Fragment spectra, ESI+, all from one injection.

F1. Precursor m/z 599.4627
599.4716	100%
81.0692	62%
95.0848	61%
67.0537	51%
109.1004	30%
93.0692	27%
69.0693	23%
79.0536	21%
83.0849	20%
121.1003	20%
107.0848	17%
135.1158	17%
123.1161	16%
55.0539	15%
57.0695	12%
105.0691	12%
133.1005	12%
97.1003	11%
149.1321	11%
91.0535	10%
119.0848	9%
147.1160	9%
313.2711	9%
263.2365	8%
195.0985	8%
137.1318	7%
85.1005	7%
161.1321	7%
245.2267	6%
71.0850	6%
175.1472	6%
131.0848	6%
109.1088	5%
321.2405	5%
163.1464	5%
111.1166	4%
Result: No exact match. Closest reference: DG 36:6 ([M+H]+ 613.4827), shifted by -14.0157 (-CH2). So [M+H]+ of C38H62O5. The formula is firmer than the structure. Retention time: 901 s.
Fragment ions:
175.1472: C13H19+
163.1464: C12H19+
161.1321: C12H17+
149.1321: C11H17+
147.1160: C11H15+
137.1318: C10H17+
135.1158: C10H15+
133.1005: C10H13+
131.0848: C10H11+
123.1161: C9H15+
121.1003: C9H13+
119.0848: C9H11+
109.1004: C8H13+
107.0848: C8H11+
105.0691: C8H9+
97.1003: C7H13+
95.0848: C7H11+
93.0692: C7H9+
91.0535: C7H7+
83.0849: C6H11+
81.0692: C6H9+
79.0536: C6H7+
71.0850: C5H11+
69.0693: C5H9+
67.0537: C5H7+
57.0695: C4H9+
55.0539: C4H7+

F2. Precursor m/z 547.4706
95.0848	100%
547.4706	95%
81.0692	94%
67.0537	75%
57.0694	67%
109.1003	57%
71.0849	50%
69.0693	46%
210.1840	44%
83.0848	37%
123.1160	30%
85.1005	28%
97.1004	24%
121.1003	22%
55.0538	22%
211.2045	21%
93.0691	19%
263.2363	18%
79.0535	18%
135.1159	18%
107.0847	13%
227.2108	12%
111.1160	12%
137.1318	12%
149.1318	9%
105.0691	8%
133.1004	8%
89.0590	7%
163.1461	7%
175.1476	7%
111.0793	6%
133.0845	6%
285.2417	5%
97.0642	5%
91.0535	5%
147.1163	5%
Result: Likely formula C35H64O5 ([M+H-H2O]+, ion C35H63O4+). Class: Glycerolipids. (p = 0.92). Retention time: 902 s.
Fragment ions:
547.4706: C35H63O4+ precursor
211.2045: C14H27O+
175.1476: C13H19+
163.1461: C12H19+
149.1318: C11H17+
147.1163: C11H15+
137.1318: C10H17+
135.1159: C10H15+
133.1004: C10H13+
123.1160: C9H15+
121.1003: C9H13+
111.1160: C8H15+
111.0793: C7H11O+
109.1003: C8H13+
107.0847: C8H11+
105.0691: C8H9+
97.1004: C7H13+
97.0642: C6H9O+
95.0848: C7H11+
93.0691: C7H9+
91.0535: C7H7+
85.1005: C6H13+
83.0848: C6H11+
81.0692: C6H9+
79.0535: C6H7+
71.0849: C5H11+
69.0693: C5H9+
67.0537: C5H7+
57.0694: C4H9+
55.0538: C4H7+

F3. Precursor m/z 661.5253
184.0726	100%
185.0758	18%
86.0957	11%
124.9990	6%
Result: Lipid: SM 31:1;O2 (C36H73N2O6P, [M+H]+). Retention time: 914 s.
Fragment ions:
184.0726: C5H15NO4P+
124.9990: C2H6O4P+
86.0957: C5H12N+

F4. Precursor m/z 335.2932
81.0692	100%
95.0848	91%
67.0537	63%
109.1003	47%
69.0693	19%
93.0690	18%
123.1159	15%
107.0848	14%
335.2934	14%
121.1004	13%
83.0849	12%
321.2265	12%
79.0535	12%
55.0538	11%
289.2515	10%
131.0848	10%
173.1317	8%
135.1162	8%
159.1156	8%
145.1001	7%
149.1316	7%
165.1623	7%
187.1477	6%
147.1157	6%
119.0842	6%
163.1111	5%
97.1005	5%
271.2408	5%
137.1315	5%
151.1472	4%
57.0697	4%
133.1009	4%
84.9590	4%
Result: Ion formula C22H39O2+; adduct and structure open. Class: Fatty Acyls. (p = 1.00). Retention time: 914 s.
Fragment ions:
335.2934: C22H39O2+ precursor
289.2515: C20H33O+ (loss of C2H6O)
271.2408: C20H31+ (loss of C2H8O2)
173.1317: C13H17+
165.1623: C12H21+
163.1111: C11H15O+
159.1156: C12H15+
151.1472: C11H19+
149.1316: C11H17+
147.1157: C11H15+
145.1001: C11H13+
137.1315: C10H17+
135.1162: C10H15+
133.1009: C10H13+
131.0848: C10H11+
123.1159: C9H15+
121.1004: C9H13+
119.0842: C9H11+
109.1003: C8H13+
107.0848: C8H11+
97.1005: C7H13+
95.0848: C7H11+
93.0690: C7H9+
83.0849: C6H11+
81.0692: C6H9+
79.0535: C6H7+
69.0693: C5H9+
67.0537: C5H7+
57.0697: C4H9+
55.0538: C4H7+

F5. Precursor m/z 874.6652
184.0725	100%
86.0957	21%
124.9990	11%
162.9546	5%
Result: [M+H]+ of PC O-44:7, C52H92NO7P (rule-based lipid annotation). Retention time: 934 s.
Fragment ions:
184.0725: C5H15NO4P+
124.9990: C2H6O4P+
86.0957: C5H12N+

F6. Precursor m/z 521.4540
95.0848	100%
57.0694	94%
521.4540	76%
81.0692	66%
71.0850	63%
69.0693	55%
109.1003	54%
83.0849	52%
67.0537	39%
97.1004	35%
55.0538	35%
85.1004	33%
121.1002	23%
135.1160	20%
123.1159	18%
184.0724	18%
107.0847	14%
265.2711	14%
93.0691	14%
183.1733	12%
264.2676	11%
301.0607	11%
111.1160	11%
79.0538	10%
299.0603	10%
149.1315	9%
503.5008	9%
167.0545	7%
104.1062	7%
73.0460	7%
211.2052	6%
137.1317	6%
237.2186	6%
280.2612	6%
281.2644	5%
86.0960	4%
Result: Likely formula C33H62O5 ([M+H-H2O]+, ion C33H61O4+). Class: Glycerolipids. (p = 0.92). Retention time: 935 s.
Fragment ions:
521.4540: C33H61O4+ precursor
237.2186: C16H29O+
184.0724: C9H12O4+•
183.1733: C12H23O+
149.1315: C11H17+
137.1317: C10H17+
135.1160: C10H15+
123.1159: C9H15+
121.1002: C9H13+
111.1160: C8H15+
109.1003: C8H13+
107.0847: C8H11+
97.1004: C7H13+
95.0848: C7H11+
93.0691: C7H9+
85.1004: C6H13+
83.0849: C6H11+
81.0692: C6H9+
79.0538: C6H7+
71.0850: C5H11+
69.0693: C5H9+
67.0537: C5H7+
57.0694: C4H9+
55.0538: C4H7+

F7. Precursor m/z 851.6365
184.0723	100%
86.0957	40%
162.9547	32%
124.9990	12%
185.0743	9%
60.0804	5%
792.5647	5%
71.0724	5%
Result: Lipid SM 42:2;O2 (C47H93N2O6P, [M+K]+); chains and positions are not fixed. This ion alone may not settle the call. (p = 0.93). Retention time: 947 s.
Fragment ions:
162.9547: C2H5KO4P+
86.0957: C5H12N+
60.0804: C3H10N+

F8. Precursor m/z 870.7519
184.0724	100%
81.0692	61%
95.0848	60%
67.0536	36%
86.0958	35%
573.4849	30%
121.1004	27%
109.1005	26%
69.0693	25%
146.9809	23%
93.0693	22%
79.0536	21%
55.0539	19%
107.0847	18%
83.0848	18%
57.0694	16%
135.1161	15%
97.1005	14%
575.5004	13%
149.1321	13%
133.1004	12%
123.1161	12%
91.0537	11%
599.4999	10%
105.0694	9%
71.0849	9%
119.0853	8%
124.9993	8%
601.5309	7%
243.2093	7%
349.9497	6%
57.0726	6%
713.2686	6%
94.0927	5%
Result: Level 4: C55H100NO6+. Retention time: 959 s.
Fragment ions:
599.4999: C39H67O4+
575.5004: C37H67O4+
573.4849: C37H65O4+
243.2093: C18H27+
184.0724: C9H12O4+•
149.1321: C11H17+
135.1161: C10H15+
133.1004: C10H13+
123.1161: C9H15+
121.1004: C9H13+
119.0853: C9H11+
109.1005: C8H13+
107.0847: C8H11+
105.0694: C8H9+
97.1005: C7H13+
95.0848: C7H11+
93.0693: C7H9+
91.0537: C7H7+
86.0958: C5H12N+
83.0848: C6H11+
81.0692: C6H9+
79.0536: C6H7+
71.0849: C5H11+
69.0693: C5H9+
67.0536: C5H7+
57.0694: C4H9+
55.0539: C4H7+

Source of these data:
Organism: Homo sapiens
Instrument: Orbitrap Fusion Lumos
Group: suite 1 material B
Material: plasma (NIST RM 8231 suite)
Method: C18 HSS T3, positive mode
Extract: cold ethanol protein precipitation
Title: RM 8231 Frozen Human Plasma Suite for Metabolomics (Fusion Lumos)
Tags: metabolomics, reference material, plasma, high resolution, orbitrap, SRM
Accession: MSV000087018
